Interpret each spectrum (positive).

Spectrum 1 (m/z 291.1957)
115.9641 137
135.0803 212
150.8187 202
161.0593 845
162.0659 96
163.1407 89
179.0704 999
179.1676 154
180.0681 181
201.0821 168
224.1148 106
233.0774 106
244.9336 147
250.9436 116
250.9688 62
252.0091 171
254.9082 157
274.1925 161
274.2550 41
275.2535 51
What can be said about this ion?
Main product ions: 179.0704 C10H11O3+, 161.0593 C10H9O2+. Octinoxate, CCCCC(CC)COC(=O)C=Cc1ccc(OC)cc1 or a close isomer (C18H26O3, [M+H]+). Likely class: Cinnamic acids and derivatives. tR 3.2 min.
Possible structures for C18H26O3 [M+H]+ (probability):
  Octinoxate, CCCCC(CC)COC(=O)C=Cc1ccc(OC)cc1 0.44
  octyl 3-(4-methoxyphenyl)prop-2-enoate, CCCCCCCCOC(=O)C=Cc1ccc(OC)cc1 0.05
  none of these 0.51

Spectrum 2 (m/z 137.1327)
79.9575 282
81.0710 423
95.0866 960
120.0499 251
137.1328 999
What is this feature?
Fragments: 95.0866 C7H11+, 81.0710 C6H9+. Ion formula C10H17+; adduct and structure open. tR 4.9 min.

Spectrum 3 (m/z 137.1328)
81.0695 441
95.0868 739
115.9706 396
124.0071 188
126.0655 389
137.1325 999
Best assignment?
Main product ions: 95.0868 C7H11+, 81.0695 C6H9+. Ion formula C10H17+; adduct and structure open. tR 5.0 min.

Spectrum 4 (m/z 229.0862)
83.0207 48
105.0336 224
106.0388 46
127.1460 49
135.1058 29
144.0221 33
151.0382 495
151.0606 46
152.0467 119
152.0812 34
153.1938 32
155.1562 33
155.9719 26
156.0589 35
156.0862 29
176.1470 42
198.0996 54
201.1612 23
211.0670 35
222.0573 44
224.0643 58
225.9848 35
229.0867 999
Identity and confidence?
Peaks explained: 151.0382 C8H7O3+, 105.0336 C7H5O+. Ion C14H13O3+, likely [M+H]+ of C14H12O3; structure open. Likely class: Benzene and substituted derivatives. tR 6.8 min.
Possible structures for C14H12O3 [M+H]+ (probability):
  oxybenzone, COc1ccc(C(=O)c2ccccc2)c(O)c1 0.32
  (2-hydroxy-5-methoxyphenyl)-phenylmethanone, COc1ccc(O)c(C(=O)c2ccccc2)c1 0.06
  (4-hydroxy-3-methoxyphenyl)-phenylmethanone, COc1cc(C(=O)c2ccccc2)ccc1O 0.03
  none of these 0.59

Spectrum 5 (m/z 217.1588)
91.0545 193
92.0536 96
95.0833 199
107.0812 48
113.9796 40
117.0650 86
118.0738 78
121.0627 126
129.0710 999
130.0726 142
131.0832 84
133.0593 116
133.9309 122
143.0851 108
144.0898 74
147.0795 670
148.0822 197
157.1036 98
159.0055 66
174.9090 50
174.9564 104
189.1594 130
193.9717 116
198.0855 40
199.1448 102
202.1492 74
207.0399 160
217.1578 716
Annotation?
Main product ions: 147.0795 C10H11O+, 129.0710 C10H9+. Ion C15H21O+, likely [M+H]+ of C15H20O; structure open. tR 6.9 min.
Possible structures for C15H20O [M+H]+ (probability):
  alpha-hexylcinnamaldehyde, CCCCCCC(C=O)=Cc1ccccc1 0.34
  pentadec-8-en-11,13-diyn-2-one, CC#CC#CCC=CCCCCCC(C)=O 0.04
  none of these 0.62

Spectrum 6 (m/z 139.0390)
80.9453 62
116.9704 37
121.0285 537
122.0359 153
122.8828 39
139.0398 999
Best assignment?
Ion C7H7O3+, likely [M+H]+ of C7H6O3; structure open. tR 8.1 min.
Possible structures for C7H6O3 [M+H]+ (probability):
  Salicylic acid, O=C(O)c1ccccc1O 0.25
  4-Hydroxybenzoic acid, O=C(O)c1ccc(O)cc1 0.09
  none of these 0.66

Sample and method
Organism listed for the study: Homo sapiens
Mass spectrometer: maXis
Sample metadata: material: personal beauty product; method: UPLC-Q-TOF maXis positive mode
Dataset: Personal Beauty products used during T0 and T7-T9
